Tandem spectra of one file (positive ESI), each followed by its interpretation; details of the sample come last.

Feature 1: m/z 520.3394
86.098|22(C5H12N+) 104.108|112(C5H14NO+) 125.000|28(C2H6O4P+) 184.074|474(C5H15NO4P+) 258.111|13 337.275|21(C21H37O3+) 443.257|10 502.331|177(C26H49NO6P+) 518.672|16 520.339|999(precursor)
Annotation: Lipid: LPC 18:2 (C26H50NO7P, [M+H]+). Eluted at 84 s.

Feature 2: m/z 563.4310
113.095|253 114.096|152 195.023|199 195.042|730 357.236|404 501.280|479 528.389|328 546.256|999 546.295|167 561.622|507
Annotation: No annotation. Eluted at 96 s.

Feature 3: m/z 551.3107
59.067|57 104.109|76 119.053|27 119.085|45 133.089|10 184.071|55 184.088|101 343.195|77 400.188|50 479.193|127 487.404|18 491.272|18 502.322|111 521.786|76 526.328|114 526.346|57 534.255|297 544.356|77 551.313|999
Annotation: Not annotated. Eluted at 85 s.

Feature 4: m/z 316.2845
55.056|30 67.057|50 69.073|32 71.088|41 81.071|87(C6H9+) 83.086|53(C6H11+) 95.087|80 109.100|38 111.117|37 119.087|34 121.100|45 123.115|70 133.101|45(C10H13+) 137.133|49(C10H17+) 155.107|43(C9H15O2+) 155.144|95(C10H19O+) 175.147|35 179.146|29 179.184|49 196.924|42 207.171|29 235.243|94(C17H31+) 245.228|155(C18H29+) 256.267|43 263.236|199(C18H31O+) 281.249|999(C18H33O2+) 299.261|537 316.283|106(precursor)
Annotation: Ion C18H38NO3+, likely [M+NH4]+ of C18H34O3; structure open. Likely class: Fatty Acyls. Estimated probability 0.97. Eluted at 69 s.
Possible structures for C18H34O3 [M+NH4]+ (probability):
- 10-Oxooctadecanoic acid, CCCCCCCCC(=O)CCCCCCCCC(=O)O (0.19)
- FA 18:1+1O, CCCCCCCCC1OC1CCCCCCCC(=O)O (0.13)
- 9-Oxooctadecanoic acid, CCCCCCCCCC(=O)CCCCCCCC(=O)O (0.10)
- 8-oxo-octadecanoic acid, CCCCCCCCCCC(=O)CCCCCCC(=O)O (0.03)
- 12-Oxooctadecanoic acid, CCCCCCC(=O)CCCCCCCCCCC(=O)O (0.03)
- none of these (0.52)

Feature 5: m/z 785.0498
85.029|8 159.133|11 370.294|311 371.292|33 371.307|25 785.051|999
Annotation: No annotation. Eluted at 50 s.

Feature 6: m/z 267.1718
80.974|37 98.985|999(H4O4P+) 155.047|220(C4H12O4P+) 211.108|172 267.171|313(precursor)
Annotation: Tributyl phosphate, CCCCOP(=O)(OCCCC)OCCCC; C12H27O4P, [M+H]+. No standard was run. Likely class: Organic phosphoric acids and derivatives. Estimated probability 0.92. Eluted at 72 s.
Possible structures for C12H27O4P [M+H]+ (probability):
- Tributyl phosphate, CCCCOP(=O)(OCCCC)OCCCC (0.92)
- none of these (0.08)

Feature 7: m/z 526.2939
62.062|10 91.058|7 95.087|12 119.088|12 121.104|14 129.073|8 131.084|19 133.084|7 142.077|7 159.115|11 161.133|7 199.106|8 227.195|6 279.230|7 293.235|7 327.193|13(C14H32O6P+) 327.209|15 329.109|10 354.278|50 385.275|321(C25H37O3+) 385.321|11 467.281|30 491.379|37 508.281|158(C27H43NO6P+) 509.200|10 509.392|13 526.292|999(precursor)
Annotation: Fragments are those of a lysophosphatidylethanolamine. Mass fits LPE 22:6, C27H44NO7P, as [M+H]+. Double-bond position and branching are not determined. Eluted at 83 s.

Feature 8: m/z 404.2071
69.036|41 93.071|59(C7H9+) 105.071|579(C8H9+) 111.045|25 119.050|20 121.066|386(C8H9O+) 129.055|55(C6H9O3+) 147.066|76(C6H11O4+) 267.123|201(C14H19O5+) 281.103|41(C14H17O6+) 369.169|40 387.180|999(C22H27O6+) 404.206|215(precursor)
Annotation: Ion C22H30NO6+, likely [M+NH4]+ of C22H26O6; structure open. Estimated probability 0.99. Eluted at 31 s.
Possible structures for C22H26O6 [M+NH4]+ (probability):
- Cc1ccc(C2OC3COC(c4ccc(C)cc4)OC3C(C(O)CO)O2)cc1 (0.47)
- Cc1cccc(C2OC3COC(c4cccc(C)c4)OC3C(C(O)CO)O2)c1 (0.06)
- Cc1ccccc1C1OC2COC(c3ccccc3C)OC2C(C(O)CO)O1 (0.05)
- Cc1ccc(C2OCC(C3OC(c4ccc(C)cc4)OC3C(O)CO)O2)cc1 (0.04)
- none of these (0.38)

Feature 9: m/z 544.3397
86.098|12(C5H12N+) 104.108|60(C5H14NO+) 125.000|12(C2H6O4P+) 184.074|265(C5H15NO4P+) 258.111|7 526.328|100(C28H49NO6P+) 542.593|9 544.340|999(precursor)
Annotation: Lipid: LPC 20:4 (C28H50NO7P, [M+H]+). Eluted at 85 s.

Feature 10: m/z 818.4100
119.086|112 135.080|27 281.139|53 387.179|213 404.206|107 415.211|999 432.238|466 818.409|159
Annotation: Unassigned. Eluted at 36 s.

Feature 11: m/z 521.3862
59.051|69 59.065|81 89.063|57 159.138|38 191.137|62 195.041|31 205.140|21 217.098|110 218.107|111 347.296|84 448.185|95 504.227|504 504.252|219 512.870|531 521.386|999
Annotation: Unknown. Eluted at 68 s.

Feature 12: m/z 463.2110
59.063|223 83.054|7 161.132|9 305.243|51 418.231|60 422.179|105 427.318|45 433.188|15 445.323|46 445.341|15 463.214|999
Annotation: Unknown. Eluted at 62 s.

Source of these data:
Organism: Homo sapiens
Material: serum
Time: 3 months
Treatment: aromatase inhibitor therapy
Clinical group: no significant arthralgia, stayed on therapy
Method: positive mode
Dataset: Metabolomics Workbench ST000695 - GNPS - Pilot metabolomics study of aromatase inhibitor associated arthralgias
